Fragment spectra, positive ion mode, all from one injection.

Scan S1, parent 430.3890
m/z: 98.0962 intensity: 3,
m/z: 98.9839 intensity: 4,
m/z: 116.1070 intensity: 3,
m/z: 156.1384 intensity: 16 ion: C9H18NO+,
m/z: 174.1490 intensity: 100 ion: C9H20NO2+,
m/z: 297.2788 intensity: 80 ion: C19H37O2+,
m/z: 311.2945 intensity: 8 ion: C20H39O2+,
m/z: 412.3787 intensity: 5 ion: C25H50NO3+ loss of H2O,
m/z: 430.3913 intensity: 71 ion: precursor
Likely formula C25H51NO4 ([M+H]+, ion C25H52NO4+). Likely class: Fatty Acyls. Confidence 0.98. It comes off at 33.3 min.
Structure candidates for C25H51NO4 [M+H]+, most likely first: CCCCCCCCCCCCCCCC(=O)OC(C)CN(CC(C)O)CC(C)O (in silico), p=17%; not listed, p=83%

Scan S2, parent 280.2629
m/z: 95.0854 intensity: 6 ion: C7H11+,
m/z: 109.1012 intensity: 7 ion: C8H13+,
m/z: 114.0914 intensity: 4 ion: C6H12NO+,
m/z: 123.1170 intensity: 5 ion: C9H15+,
m/z: 128.1072 intensity: 4 ion: C7H14NO+,
m/z: 135.1171 intensity: 4 ion: C10H15+,
m/z: 137.1328 intensity: 4 ion: C10H17+,
m/z: 149.1328 intensity: 5 ion: C11H17+,
m/z: 151.1485 intensity: 5 ion: C11H19+,
m/z: 156.1386 intensity: 4 ion: C9H18NO+,
m/z: 161.1328 intensity: 4,
m/z: 163.1485 intensity: 5 ion: C12H19+,
m/z: 165.1641 intensity: 6 ion: C12H21+,
m/z: 179.1797 intensity: 6 ion: C13H23+,
m/z: 184.1701 intensity: 4 ion: C11H22NO+ loss of C7H12,
m/z: 245.2268 intensity: 42 ion: C18H29+ loss of H2O + NH3,
m/z: 263.2374 intensity: 68 ion: C18H31O+ loss of NH3,
m/z: 280.2640 intensity: 100 ion: precursor
Composition C18H34NO+; not identified further. Likely class: Fatty Acyls. Confidence 1.00. It comes off at 30.2 min.

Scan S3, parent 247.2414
m/z: 93.0697 intensity: 2 ion: C7H9+,
m/z: 95.0854 intensity: 4 ion: C7H11+,
m/z: 107.0855 intensity: 4 ion: C8H11+,
m/z: 109.1012 intensity: 4 ion: C8H13+,
m/z: 121.1013 intensity: 10 ion: C9H13+,
m/z: 123.1169 intensity: 2 ion: C9H15+,
m/z: 135.1170 intensity: 17 ion: C10H15+,
m/z: 137.1324 intensity: 1 ion: C10H17+,
m/z: 149.1327 intensity: 13 ion: C11H17+ loss of C7H14,
m/z: 151.1485 intensity: 2 ion: C11H19+ loss of C7H12,
m/z: 163.1484 intensity: 9 ion: C12H19+ loss of C6H12,
m/z: 165.1640 intensity: 2 ion: C12H21+ loss of C6H10,
m/z: 177.1640 intensity: 6 ion: C13H21+ loss of C5H10,
m/z: 179.1795 intensity: 1 ion: C13H23+ loss of C5H8,
m/z: 191.1797 intensity: 5 ion: C14H23+ loss of C4H8,
m/z: 205.1953 intensity: 2 ion: C15H25+ loss of C3H6,
m/z: 206.9769 intensity: 1,
m/z: 247.2423 intensity: 100 ion: precursor
Composition C18H31+; not identified further. Confidence 1.00. It comes off at 28.5 min.

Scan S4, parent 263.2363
m/z: 95.0853 intensity: 6 ion: C7H11+,
m/z: 107.0855 intensity: 1 ion: C8H11+,
m/z: 109.1011 intensity: 6 ion: C8H13+,
m/z: 121.1013 intensity: 2 ion: C9H13+,
m/z: 123.1168 intensity: 5 ion: C9H15+,
m/z: 133.1014 intensity: 1 ion: C10H13+,
m/z: 135.1168 intensity: 3 ion: C10H15+,
m/z: 137.1326 intensity: 3 ion: C10H17+,
m/z: 147.1168 intensity: 2 ion: C11H15+,
m/z: 149.1328 intensity: 3 ion: C11H17+,
m/z: 151.1483 intensity: 2 ion: C11H19+,
m/z: 161.1326 intensity: 2 ion: C12H17+,
m/z: 163.1483 intensity: 2 ion: C12H19+,
m/z: 165.1639 intensity: 2 ion: C12H21+ loss of C6H10O,
m/z: 175.1482 intensity: 2 ion: C13H19+ loss of C5H12O,
m/z: 189.1646 intensity: 1 ion: C14H21+ loss of C4H10O,
m/z: 245.2265 intensity: 15 ion: C18H29+ loss of H2O,
m/z: 263.2369 intensity: 100 ion: precursor
Composition C18H31O+; not identified further. Likely class: Fatty Acyls. Confidence 1.00. It comes off at 29.0 min.

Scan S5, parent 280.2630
m/z: 95.0855 intensity: 6 ion: C7H11+,
m/z: 109.1012 intensity: 7 ion: C8H13+,
m/z: 123.1170 intensity: 5 ion: C9H15+,
m/z: 128.1072 intensity: 4 ion: C7H14NO+,
m/z: 135.1171 intensity: 4 ion: C10H15+,
m/z: 137.1328 intensity: 4 ion: C10H17+,
m/z: 142.1230 intensity: 4 ion: C8H16NO+,
m/z: 147.1172 intensity: 4 ion: C11H15+,
m/z: 149.1329 intensity: 5 ion: C11H17+,
m/z: 151.1485 intensity: 4 ion: C11H19+,
m/z: 161.1328 intensity: 4,
m/z: 163.1485 intensity: 5 ion: C12H19+,
m/z: 165.1641 intensity: 6 ion: C12H21+,
m/z: 175.1486 intensity: 4,
m/z: 179.1798 intensity: 5 ion: C13H23+,
m/z: 245.2269 intensity: 41 ion: C18H29+ loss of H2O + NH3,
m/z: 263.2375 intensity: 65 ion: C18H31O+ loss of NH3,
m/z: 280.2641 intensity: 100 ion: precursor
Composition C18H34NO+; not identified further. Confidence 1.00. It comes off at 31.2 min.

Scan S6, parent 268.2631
m/z: 95.0853 intensity: 3 ion: C7H11+,
m/z: 97.1010 intensity: 5 ion: C7H13+,
m/z: 100.0754 intensity: 2 ion: C5H10NO+,
m/z: 109.1011 intensity: 3 ion: C8H13+,
m/z: 111.1168 intensity: 3 ion: C8H15+,
m/z: 114.0913 intensity: 4 ion: C6H12NO+,
m/z: 121.1012 intensity: 3 ion: C9H13+,
m/z: 128.1071 intensity: 4 ion: C7H14NO+,
m/z: 135.1170 intensity: 4 ion: C10H15+,
m/z: 142.1228 intensity: 3 ion: C8H16NO+,
m/z: 149.1327 intensity: 4,
m/z: 156.1383 intensity: 3 ion: C9H18NO+,
m/z: 163.1484 intensity: 3,
m/z: 177.1639 intensity: 2,
m/z: 227.9255 intensity: 2,
m/z: 233.2267 intensity: 20 ion: C17H29+ loss of H2O + NH3,
m/z: 251.2371 intensity: 19 ion: C17H31O+ loss of NH3,
m/z: 268.2635 intensity: 100 ion: precursor
Composition C17H34NO+; not identified further. Confidence 0.98. It comes off at 32.5 min.

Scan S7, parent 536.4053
m/z: 104.1069 intensity: 68 ion: C5H14NO+,
m/z: 124.9999 intensity: 17 ion: C2H6O4P+,
m/z: 166.0629 intensity: 5 ion: C5H13NO3P+,
m/z: 181.0264 intensity: 27 ion: C5H10O5P+,
m/z: 184.0735 intensity: 46 ion: C5H15NO4P+,
m/z: 240.0999 intensity: 32 ion: C8H19NO5P+,
m/z: 281.0514 intensity: 2,
m/z: 536.4078 intensity: 100 ion: precursor
Likely formula C28H58NO6P ([M+H]+, ion C28H59NO6P+). Likely class: Glycerophospholipids. Confidence 0.98. It comes off at 31.2 min.

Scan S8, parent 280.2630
m/z: 95.0854 intensity: 6 ion: C7H11+,
m/z: 109.1012 intensity: 6 ion: C8H13+,
m/z: 114.0914 intensity: 4 ion: C6H12NO+,
m/z: 123.1170 intensity: 6 ion: C9H15+,
m/z: 128.1071 intensity: 4 ion: C7H14NO+,
m/z: 135.1170 intensity: 4 ion: C10H15+,
m/z: 137.1327 intensity: 4 ion: C10H17+,
m/z: 142.1229 intensity: 4 ion: C8H16NO+,
m/z: 149.1327 intensity: 5 ion: C11H17+,
m/z: 151.1484 intensity: 4 ion: C11H19+,
m/z: 156.1386 intensity: 4 ion: C9H18NO+,
m/z: 163.1484 intensity: 4 ion: C12H19+,
m/z: 165.1640 intensity: 6 ion: C12H21+,
m/z: 179.1797 intensity: 5 ion: C13H23+,
m/z: 184.1699 intensity: 4 ion: C11H22NO+ loss of C7H12,
m/z: 245.2267 intensity: 42 ion: C18H29+ loss of H2O + NH3,
m/z: 263.2372 intensity: 66 ion: C18H31O+ loss of NH3,
m/z: 280.2638 intensity: 100 ion: precursor
Composition C18H34NO+; not identified further. Likely class: Fatty Acyls. Confidence 1.00. It comes off at 33.3 min.

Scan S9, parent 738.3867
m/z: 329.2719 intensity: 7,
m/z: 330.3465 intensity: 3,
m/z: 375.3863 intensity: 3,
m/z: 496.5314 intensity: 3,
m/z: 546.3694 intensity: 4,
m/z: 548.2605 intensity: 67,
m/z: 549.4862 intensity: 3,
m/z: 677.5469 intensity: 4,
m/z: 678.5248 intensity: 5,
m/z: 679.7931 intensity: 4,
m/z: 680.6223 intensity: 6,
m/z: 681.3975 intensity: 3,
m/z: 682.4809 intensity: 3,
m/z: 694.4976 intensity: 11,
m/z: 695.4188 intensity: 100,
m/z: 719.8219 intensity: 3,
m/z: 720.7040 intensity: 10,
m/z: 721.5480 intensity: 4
Unassigned. It comes off at 30.5 min.

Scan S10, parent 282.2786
m/z: 95.0854 intensity: 8 ion: C7H11+,
m/z: 97.1011 intensity: 12 ion: C7H13+,
m/z: 100.0757 intensity: 6 ion: C5H10NO+,
m/z: 109.1012 intensity: 8 ion: C8H13+,
m/z: 111.0805 intensity: 5 ion: C7H11O+,
m/z: 111.1169 intensity: 9 ion: C8H15+,
m/z: 114.0914 intensity: 9 ion: C6H12NO+,
m/z: 121.1013 intensity: 7 ion: C9H13+,
m/z: 128.1072 intensity: 8 ion: C7H14NO+,
m/z: 135.1171 intensity: 12 ion: C10H15+,
m/z: 142.1230 intensity: 6 ion: C8H16NO+,
m/z: 149.1328 intensity: 11 ion: C11H17+,
m/z: 156.1385 intensity: 5 ion: C9H18NO+,
m/z: 163.1485 intensity: 8,
m/z: 177.1641 intensity: 5,
m/z: 247.2425 intensity: 37 ion: C18H31+ loss of H2O + NH3,
m/z: 265.2530 intensity: 32 ion: C18H33O+ loss of NH3,
m/z: 282.2796 intensity: 100 ion: precursor
C18H35NO, seen as [M+H]+: FA 18:1 amide. The chain is known only by its carbons and double bonds. (fatty acid amide). It comes off at 33.8 min.

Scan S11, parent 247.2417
m/z: 93.0697 intensity: 2 ion: C7H9+,
m/z: 95.0854 intensity: 4 ion: C7H11+,
m/z: 97.1011 intensity: 1 ion: C7H13+,
m/z: 107.0855 intensity: 4 ion: C8H11+,
m/z: 109.1011 intensity: 3 ion: C8H13+,
m/z: 121.1013 intensity: 10 ion: C9H13+,
m/z: 123.1170 intensity: 2 ion: C9H15+,
m/z: 135.1169 intensity: 16 ion: C10H15+,
m/z: 137.1326 intensity: 2 ion: C10H17+,
m/z: 149.1326 intensity: 13 ion: C11H17+ loss of C7H14,
m/z: 151.1484 intensity: 2 ion: C11H19+ loss of C7H12,
m/z: 163.1484 intensity: 9 ion: C12H19+ loss of C6H12,
m/z: 165.1639 intensity: 2 ion: C12H21+ loss of C6H10,
m/z: 177.1639 intensity: 6 ion: C13H21+ loss of C5H10,
m/z: 191.1797 intensity: 5 ion: C14H23+ loss of C4H8,
m/z: 205.1952 intensity: 2 ion: C15H25+ loss of C3H6,
m/z: 206.9772 intensity: 2,
m/z: 247.2423 intensity: 100 ion: precursor
Composition C18H31+; not identified further. Confidence 1.00. It comes off at 32.4 min.

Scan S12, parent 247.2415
m/z: 93.0697 intensity: 2 ion: C7H9+,
m/z: 95.0854 intensity: 5 ion: C7H11+,
m/z: 97.1008 intensity: 1 ion: C7H13+,
m/z: 107.0854 intensity: 5 ion: C8H11+,
m/z: 109.1012 intensity: 3 ion: C8H13+,
m/z: 121.1013 intensity: 11 ion: C9H13+,
m/z: 123.1169 intensity: 2 ion: C9H15+,
m/z: 135.1170 intensity: 17 ion: C10H15+,
m/z: 137.1326 intensity: 1 ion: C10H17+,
m/z: 149.1327 intensity: 14 ion: C11H17+ loss of C7H14,
m/z: 151.1483 intensity: 2 ion: C11H19+ loss of C7H12,
m/z: 163.1484 intensity: 9 ion: C12H19+ loss of C6H12,
m/z: 165.1637 intensity: 2 ion: C12H21+ loss of C6H10,
m/z: 177.1639 intensity: 6 ion: C13H21+ loss of C5H10,
m/z: 191.1796 intensity: 5 ion: C14H23+ loss of C4H8,
m/z: 205.1953 intensity: 2 ion: C15H25+ loss of C3H6,
m/z: 206.9774 intensity: 2,
m/z: 247.2423 intensity: 100 ion: precursor
Composition C18H31+; not identified further. Confidence 1.00. It comes off at 33.5 min.

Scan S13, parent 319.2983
m/z: 95.0854 intensity: 14 ion: C7H11+,
m/z: 97.1011 intensity: 2 ion: C7H13+,
m/z: 109.1011 intensity: 12 ion: C8H13+,
m/z: 121.1013 intensity: 4 ion: C9H13+,
m/z: 123.1169 intensity: 9 ion: C9H15+,
m/z: 135.1170 intensity: 4 ion: C10H15+,
m/z: 137.1326 intensity: 6 ion: C10H17+,
m/z: 147.1170 intensity: 2 ion: C11H15+,
m/z: 149.1329 intensity: 3 ion: C11H17+,
m/z: 151.1483 intensity: 4 ion: C11H19+,
m/z: 161.1325 intensity: 1 ion: C12H17+,
m/z: 165.1637 intensity: 2 ion: C12H21+,
m/z: 175.1481 intensity: 2 ion: C13H19+,
m/z: 235.2060 intensity: 2 ion: C16H27O+ loss of C6H12,
m/z: 249.2215 intensity: 2,
m/z: 263.2372 intensity: 2 ion: C18H31O+ loss of C4H8,
m/z: 301.2894 intensity: 13 ion: C22H37+ loss of H2O,
m/z: 319.2996 intensity: 100 ion: precursor
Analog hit: FA 18:2 | [M+H-H2O]+ | delta +56.0626 | +C4H8. Ion formula C22H39O+. Probably C4H8 more (longer chain); the site is not known. The scaffold is a hypothesis. It comes off at 31.7 min.

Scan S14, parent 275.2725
m/z: 93.0697 intensity: 3 ion: C7H9+,
m/z: 95.0854 intensity: 5 ion: C7H11+,
m/z: 107.0855 intensity: 4 ion: C8H11+,
m/z: 109.1012 intensity: 5 ion: C8H13+,
m/z: 121.1013 intensity: 10 ion: C9H13+,
m/z: 123.1169 intensity: 4 ion: C9H15+,
m/z: 135.1170 intensity: 18 ion: C10H15+,
m/z: 149.1328 intensity: 14 ion: C11H17+,
m/z: 151.1484 intensity: 3 ion: C11H19+,
m/z: 163.1485 intensity: 9 ion: C12H19+,
m/z: 177.1640 intensity: 6 ion: C13H21+ loss of C7H14,
m/z: 191.1797 intensity: 4 ion: C14H23+ loss of C6H12,
m/z: 193.1954 intensity: 2 ion: C14H25+ loss of C6H10,
m/z: 205.1954 intensity: 4 ion: C15H25+ loss of C5H10,
m/z: 219.2111 intensity: 4 ion: C16H27+ loss of C4H8,
m/z: 233.2270 intensity: 2 ion: C17H29+ loss of C3H6,
m/z: 257.2267 intensity: 10,
m/z: 275.2735 intensity: 100 ion: precursor
Composition C20H35+; not identified further. Likely class: Unsaturated hydrocarbons. Confidence 1.00. It comes off at 30.1 min.

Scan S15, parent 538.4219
m/z: 104.1069 intensity: 100 ion: C5H14NO+,
m/z: 124.9375 intensity: 2,
m/z: 124.9998 intensity: 6 ion: C2H6O4P+,
m/z: 167.9799 intensity: 35,
m/z: 184.0735 intensity: 28 ion: C5H15NO4P+,
m/z: 495.2821 intensity: 16,
m/z: 538.4227 intensity: 30 ion: precursor
Likely formula C28H60NO6P ([M+H]+, ion C28H61NO6P+). Confidence 0.99. It comes off at 32.3 min.

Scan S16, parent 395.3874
m/z: 95.0854 intensity: 42 ion: C7H11+,
m/z: 97.1010 intensity: 51 ion: C7H13+,
m/z: 109.1011 intensity: 100 ion: C8H13+,
m/z: 111.1167 intensity: 64 ion: C8H15+,
m/z: 123.1168 intensity: 72 ion: C9H15+,
m/z: 125.1326 intensity: 25 ion: C9H17+,
m/z: 127.1118 intensity: 17 ion: C8H15O+,
m/z: 135.1169 intensity: 10 ion: C10H15+,
m/z: 137.1326 intensity: 49 ion: C10H17+,
m/z: 149.1326 intensity: 25 ion: C11H17+,
m/z: 151.1483 intensity: 66 ion: C11H19+,
m/z: 163.1484 intensity: 9 ion: C12H19+,
m/z: 165.1639 intensity: 23 ion: C12H21+,
m/z: 177.1639 intensity: 8 ion: C13H21+,
m/z: 179.1795 intensity: 12 ion: C13H23+,
m/z: 191.1797 intensity: 25 ion: C14H23+,
m/z: 193.1952 intensity: 13 ion: C14H25+,
m/z: 233.2266 intensity: 11
Likely formula C26H50O2 ([M+H]+, ion C26H51O2+). Confidence 0.81. It comes off at 29.5 min.

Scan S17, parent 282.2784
m/z: 95.0854 intensity: 8 ion: C7H11+,
m/z: 97.1011 intensity: 13 ion: C7H13+,
m/z: 100.0756 intensity: 6 ion: C5H10NO+,
m/z: 109.1012 intensity: 7 ion: C8H13+,
m/z: 111.0805 intensity: 5 ion: C7H11O+,
m/z: 111.1169 intensity: 10 ion: C8H15+,
m/z: 114.0914 intensity: 10 ion: C6H12NO+,
m/z: 121.1013 intensity: 7 ion: C9H13+,
m/z: 128.1071 intensity: 8 ion: C7H14NO+,
m/z: 135.1170 intensity: 11 ion: C10H15+,
m/z: 142.1229 intensity: 6 ion: C8H16NO+,
m/z: 149.1328 intensity: 11 ion: C11H17+,
m/z: 156.1385 intensity: 5 ion: C9H18NO+,
m/z: 163.1484 intensity: 7,
m/z: 177.1640 intensity: 5,
m/z: 247.2425 intensity: 36 ion: C18H31+ loss of H2O + NH3,
m/z: 265.2530 intensity: 33 ion: C18H33O+ loss of NH3,
m/z: 282.2795 intensity: 100 ion: precursor
Lipid FA 18:1 amide (C18H35NO, [M+H]+), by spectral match. The chain is known only by its carbons and double bonds. Compound class: fatty acid amide. It comes off at 31.5 min.

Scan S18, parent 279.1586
m/z: 95.0853 intensity: 19 ion: C7H11+,
m/z: 109.1013 intensity: 27 ion: C8H13+,
m/z: 110.1210 intensity: 6,
m/z: 121.1014 intensity: 12 ion: C9H13+,
m/z: 123.1171 intensity: 16 ion: C9H15+,
m/z: 139.1118 intensity: 8 ion: C9H15O+,
m/z: 149.0233 intensity: 100 ion: C8H5O3+,
m/z: 149.1327 intensity: 10 ion: C11H17+,
m/z: 164.8297 intensity: 7,
m/z: 195.1864 intensity: 6,
m/z: 243.2102 intensity: 13,
m/z: 244.2135 intensity: 18,
m/z: 261.2215 intensity: 52,
m/z: 262.2245 intensity: 61
Likely formula C16H22O4 ([M+H]+, ion C16H23O4+). Likely class: Benzene and substituted derivatives. Confidence 0.98. It comes off at 32.2 min.
Structure candidates for C16H22O4 [M+H]+, most likely first: Dibutyl phthalate, CCCCOC(=O)c1ccccc1C(=O)OCCCC, p=30%; Diisobutyl phthalate, CC(C)COC(=O)c1ccccc1C(=O)OCC(C)C, p=11%; MEHP, CCCCC(CC)COC(=O)c1ccccc1C(=O)O, p=5%; not listed, p=54%

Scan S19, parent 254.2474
m/z: 95.0854 intensity: 3 ion: C7H11+,
m/z: 97.1011 intensity: 5 ion: C7H13+,
m/z: 100.0756 intensity: 3 ion: C5H10NO+,
m/z: 109.1012 intensity: 3 ion: C8H13+,
m/z: 111.1168 intensity: 3 ion: C8H15+,
m/z: 114.0914 intensity: 5 ion: C6H12NO+,
m/z: 121.1013 intensity: 3 ion: C9H13+,
m/z: 123.1170 intensity: 4 ion: C9H15+,
m/z: 128.1071 intensity: 4 ion: C7H14NO+,
m/z: 135.1170 intensity: 6 ion: C10H15+,
m/z: 137.1327 intensity: 3 ion: C10H17+,
m/z: 142.1230 intensity: 3 ion: C8H16NO+,
m/z: 149.1328 intensity: 6,
m/z: 156.1386 intensity: 3 ion: C9H18NO+ loss of C7H14,
m/z: 163.1484 intensity: 4,
m/z: 219.2112 intensity: 27 ion: C16H27+ loss of H2O + NH3,
m/z: 237.2216 intensity: 25 ion: C16H29O+ loss of NH3,
m/z: 254.2481 intensity: 100 ion: precursor
Likely formula C16H31NO ([M+H]+, ion C16H32NO+). Likely class: Fatty Acyls. Confidence 0.91. It comes off at 31.9 min.

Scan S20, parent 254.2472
m/z: 95.0855 intensity: 3 ion: C7H11+,
m/z: 97.1011 intensity: 5 ion: C7H13+,
m/z: 100.0757 intensity: 3 ion: C5H10NO+,
m/z: 109.1012 intensity: 3 ion: C8H13+,
m/z: 111.1169 intensity: 2 ion: C8H15+,
m/z: 114.0915 intensity: 5 ion: C6H12NO+,
m/z: 121.1014 intensity: 3 ion: C9H13+,
m/z: 123.1170 intensity: 4 ion: C9H15+,
m/z: 128.1072 intensity: 5 ion: C7H14NO+,
m/z: 135.1171 intensity: 6 ion: C10H15+,
m/z: 137.1328 intensity: 3 ion: C10H17+,
m/z: 142.1230 intensity: 3 ion: C8H16NO+,
m/z: 149.1329 intensity: 6,
m/z: 156.1387 intensity: 3 ion: C9H18NO+ loss of C7H14,
m/z: 163.1485 intensity: 4,
m/z: 219.2113 intensity: 27 ion: C16H27+ loss of H2O + NH3,
m/z: 237.2218 intensity: 25 ion: C16H29O+ loss of NH3,
m/z: 254.2482 intensity: 100 ion: precursor
Likely formula C16H31NO ([M+H]+, ion C16H32NO+). Likely class: Fatty Acyls. Confidence 0.91. It comes off at 30.2 min.

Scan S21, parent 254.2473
m/z: 95.0855 intensity: 3 ion: C7H11+,
m/z: 97.1012 intensity: 5 ion: C7H13+,
m/z: 100.0757 intensity: 3 ion: C5H10NO+,
m/z: 109.1013 intensity: 3 ion: C8H13+,
m/z: 111.1170 intensity: 3 ion: C8H15+,
m/z: 114.0915 intensity: 5 ion: C6H12NO+,
m/z: 121.1014 intensity: 3 ion: C9H13+,
m/z: 123.1171 intensity: 4 ion: C9H15+,
m/z: 128.1073 intensity: 5 ion: C7H14NO+,
m/z: 135.1172 intensity: 6 ion: C10H15+,
m/z: 137.1329 intensity: 3 ion: C10H17+,
m/z: 142.1230 intensity: 3 ion: C8H16NO+,
m/z: 149.1329 intensity: 5,
m/z: 156.1387 intensity: 3 ion: C9H18NO+ loss of C7H14,
m/z: 163.1485 intensity: 4,
m/z: 219.2113 intensity: 27 ion: C16H27+ loss of H2O + NH3,
m/z: 237.2219 intensity: 26 ion: C16H29O+ loss of NH3,
m/z: 254.2483 intensity: 100 ion: precursor
Composition C16H32NO+; not identified further. Likely class: Fatty Acyls. Confidence 1.00. It comes off at 28.5 min.

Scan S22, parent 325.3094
m/z: 95.0852 intensity: 90 ion: C7H11+,
m/z: 97.1008 intensity: 87 ion: C7H13+,
m/z: 109.1011 intensity: 100 ion: C8H13+,
m/z: 111.0810 intensity: 37 ion: C7H11O+,
m/z: 111.1166 intensity: 69 ion: C8H15+,
m/z: 121.1009 intensity: 44 ion: C9H13+,
m/z: 123.1169 intensity: 76 ion: C9H15+,
m/z: 163.1491 intensity: 61 ion: C12H19+,
m/z: 170.1546 intensity: 42,
m/z: 184.1680 intensity: 39,
m/z: 233.1654 intensity: 58,
m/z: 264.9872 intensity: 52,
m/z: 265.9878 intensity: 85,
m/z: 289.2132 intensity: 39,
m/z: 289.2891 intensity: 73 ion: C21H37+ loss of 2 H2O,
m/z: 290.2904 intensity: 56,
m/z: 307.2589 intensity: 41,
m/z: 307.2990 intensity: 94 ion: C21H39O+ loss of H2O
Composition C21H41O2+; not identified further. Confidence 0.97. It comes off at 32.5 min.
Structure candidates for C21H40O2 [M+H]+, most likely first: 4-(2-tetradecylcyclopropyl)butanoic acid, CCCCCCCCCCCCCCC1CC1CCCC(=O)O, p=17%; not listed, p=83%

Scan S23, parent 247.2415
m/z: 93.0697 intensity: 3 ion: C7H9+,
m/z: 95.0854 intensity: 4 ion: C7H11+,
m/z: 107.0856 intensity: 4 ion: C8H11+,
m/z: 109.1012 intensity: 3 ion: C8H13+,
m/z: 121.1014 intensity: 10 ion: C9H13+,
m/z: 123.1169 intensity: 2 ion: C9H15+,
m/z: 135.1170 intensity: 17 ion: C10H15+,
m/z: 137.1326 intensity: 1 ion: C10H17+,
m/z: 149.1328 intensity: 14 ion: C11H17+ loss of C7H14,
m/z: 151.1484 intensity: 2 ion: C11H19+ loss of C7H12,
m/z: 163.1485 intensity: 9 ion: C12H19+ loss of C6H12,
m/z: 165.1641 intensity: 2 ion: C12H21+ loss of C6H10,
m/z: 177.1641 intensity: 6 ion: C13H21+ loss of C5H10,
m/z: 179.1797 intensity: 1 ion: C13H23+ loss of C5H8,
m/z: 191.1798 intensity: 5 ion: C14H23+ loss of C4H8,
m/z: 205.1956 intensity: 2 ion: C15H25+ loss of C3H6,
m/z: 206.9773 intensity: 1,
m/z: 247.2424 intensity: 100 ion: precursor
Composition C18H31+; not identified further. Confidence 1.00. It comes off at 29.6 min.

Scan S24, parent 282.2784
m/z: 95.0855 intensity: 8 ion: C7H11+,
m/z: 97.1012 intensity: 12 ion: C7H13+,
m/z: 100.0757 intensity: 5 ion: C5H10NO+,
m/z: 109.1013 intensity: 7 ion: C8H13+,
m/z: 111.0806 intensity: 5 ion: C7H11O+,
m/z: 111.1170 intensity: 9 ion: C8H15+,
m/z: 114.0915 intensity: 9 ion: C6H12NO+,
m/z: 121.1014 intensity: 7 ion: C9H13+,
m/z: 128.1073 intensity: 8 ion: C7H14NO+,
m/z: 135.1171 intensity: 11 ion: C10H15+,
m/z: 142.1230 intensity: 7 ion: C8H16NO+,
m/z: 149.1329 intensity: 10 ion: C11H17+,
m/z: 156.1387 intensity: 5 ion: C9H18NO+,
m/z: 163.1486 intensity: 7,
m/z: 177.1642 intensity: 5,
m/z: 247.2427 intensity: 35 ion: C18H31+ loss of H2O + NH3,
m/z: 265.2532 intensity: 31 ion: C18H33O+ loss of NH3,
m/z: 282.2798 intensity: 100 ion: precursor
FA 18:1 amide, C18H35NO, [M+H]+ (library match). The chain is known only by its carbons and double bonds. Compound class: fatty acid amide. It comes off at 32.6 min.

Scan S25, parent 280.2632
m/z: 95.0854 intensity: 6 ion: C7H11+,
m/z: 109.1012 intensity: 7 ion: C8H13+,
m/z: 114.0914 intensity: 4 ion: C6H12NO+,
m/z: 123.1170 intensity: 5 ion: C9H15+,
m/z: 128.1071 intensity: 5 ion: C7H14NO+,
m/z: 135.1170 intensity: 4 ion: C10H15+,
m/z: 142.1230 intensity: 4 ion: C8H16NO+,
m/z: 149.1328 intensity: 5 ion: C11H17+,
m/z: 151.1485 intensity: 5 ion: C11H19+,
m/z: 156.1386 intensity: 4 ion: C9H18NO+,
m/z: 161.1328 intensity: 4,
m/z: 163.1485 intensity: 5 ion: C12H19+,
m/z: 165.1640 intensity: 6 ion: C12H21+,
m/z: 179.1797 intensity: 5 ion: C13H23+,
m/z: 184.1700 intensity: 4 ion: C11H22NO+ loss of C7H12,
m/z: 245.2267 intensity: 41 ion: C18H29+ loss of H2O + NH3,
m/z: 263.2373 intensity: 65 ion: C18H31O+ loss of NH3,
m/z: 280.2639 intensity: 100 ion: precursor
Composition C18H34NO+; not identified further. Confidence 1.00. It comes off at 29.1 min.

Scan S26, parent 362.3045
m/z: 93.0697 intensity: 37 ion: C7H9+,
m/z: 95.0853 intensity: 100 ion: C7H11+,
m/z: 95.8901 intensity: 31,
m/z: 100.1116 intensity: 44 ion: C6H14N+,
m/z: 109.1011 intensity: 81 ion: C8H13+,
m/z: 109.9709 intensity: 32,
m/z: 119.0854 intensity: 45 ion: C9H11+,
m/z: 121.1015 intensity: 63 ion: C9H13+,
m/z: 128.9544 intensity: 71,
m/z: 133.1012 intensity: 48 ion: C10H13+,
m/z: 135.1169 intensity: 51 ion: C10H15+,
m/z: 147.1166 intensity: 62 ion: C11H15+,
m/z: 216.2493 intensity: 34,
m/z: 283.3057 intensity: 33,
m/z: 344.3074 intensity: 32,
m/z: 344.3316 intensity: 31,
m/z: 345.3218 intensity: 40,
m/z: 358.8423 intensity: 34
Composition C23H40NO2+; not identified further. Confidence 0.99. It comes off at 34.0 min.

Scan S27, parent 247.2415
m/z: 93.0697 intensity: 2 ion: C7H9+,
m/z: 95.0854 intensity: 4 ion: C7H11+,
m/z: 107.0854 intensity: 5 ion: C8H11+,
m/z: 109.1011 intensity: 4 ion: C8H13+,
m/z: 121.1012 intensity: 11 ion: C9H13+,
m/z: 123.1169 intensity: 2 ion: C9H15+,
m/z: 124.0872 intensity: 1,
m/z: 135.1169 intensity: 17 ion: C10H15+,
m/z: 137.1327 intensity: 1 ion: C10H17+,
m/z: 149.1326 intensity: 13 ion: C11H17+ loss of C7H14,
m/z: 151.1482 intensity: 2 ion: C11H19+ loss of C7H12,
m/z: 163.1483 intensity: 9 ion: C12H19+ loss of C6H12,
m/z: 165.1637 intensity: 2 ion: C12H21+ loss of C6H10,
m/z: 177.1638 intensity: 6 ion: C13H21+ loss of C5H10,
m/z: 179.1800 intensity: 1 ion: C13H23+ loss of C5H8,
m/z: 191.1797 intensity: 5 ion: C14H23+ loss of C4H8,
m/z: 205.1952 intensity: 2 ion: C15H25+ loss of C3H6,
m/z: 247.2422 intensity: 100 ion: precursor
Composition C18H31+; not identified further. Confidence 1.00. It comes off at 31.3 min.

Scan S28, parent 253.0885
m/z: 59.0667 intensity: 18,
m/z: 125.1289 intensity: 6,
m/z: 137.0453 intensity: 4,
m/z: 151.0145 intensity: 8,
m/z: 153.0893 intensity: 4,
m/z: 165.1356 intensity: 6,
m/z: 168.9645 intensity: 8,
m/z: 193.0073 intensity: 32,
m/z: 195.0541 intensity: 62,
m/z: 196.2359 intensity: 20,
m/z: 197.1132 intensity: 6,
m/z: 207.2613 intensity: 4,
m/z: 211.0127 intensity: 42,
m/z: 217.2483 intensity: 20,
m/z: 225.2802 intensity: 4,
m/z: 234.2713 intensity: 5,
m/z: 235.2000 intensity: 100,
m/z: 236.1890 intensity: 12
No annotation. It comes off at 29.2 min.

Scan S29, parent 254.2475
m/z: 95.0855 intensity: 3 ion: C7H11+,
m/z: 97.1012 intensity: 5 ion: C7H13+,
m/z: 100.0756 intensity: 3 ion: C5H10NO+,
m/z: 109.1013 intensity: 3 ion: C8H13+,
m/z: 111.1169 intensity: 3 ion: C8H15+,
m/z: 114.0915 intensity: 5 ion: C6H12NO+,
m/z: 121.1014 intensity: 3 ion: C9H13+,
m/z: 123.1170 intensity: 3 ion: C9H15+,
m/z: 128.1072 intensity: 5 ion: C7H14NO+,
m/z: 135.1171 intensity: 6 ion: C10H15+,
m/z: 137.1328 intensity: 3 ion: C10H17+,
m/z: 142.1230 intensity: 4 ion: C8H16NO+,
m/z: 149.1328 intensity: 5,
m/z: 156.1387 intensity: 3 ion: C9H18NO+ loss of C7H14,
m/z: 163.1485 intensity: 4,
m/z: 219.2113 intensity: 28 ion: C16H27+ loss of H2O + NH3,
m/z: 237.2218 intensity: 24 ion: C16H29O+ loss of NH3,
m/z: 254.2482 intensity: 100 ion: precursor
Likely formula C16H31NO ([M+H]+, ion C16H32NO+). Likely class: Fatty Acyls. Confidence 0.91. It comes off at 33.8 min.

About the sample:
Sample origin: Homo sapiens
MS platform: LTQ Orbitrap Velos
Treatment: MERS-CoV delta4b mutant infection
Method: lipidomics, positive mode
Time: 12 hours
Material: Calu-3 2B4 cells
Project: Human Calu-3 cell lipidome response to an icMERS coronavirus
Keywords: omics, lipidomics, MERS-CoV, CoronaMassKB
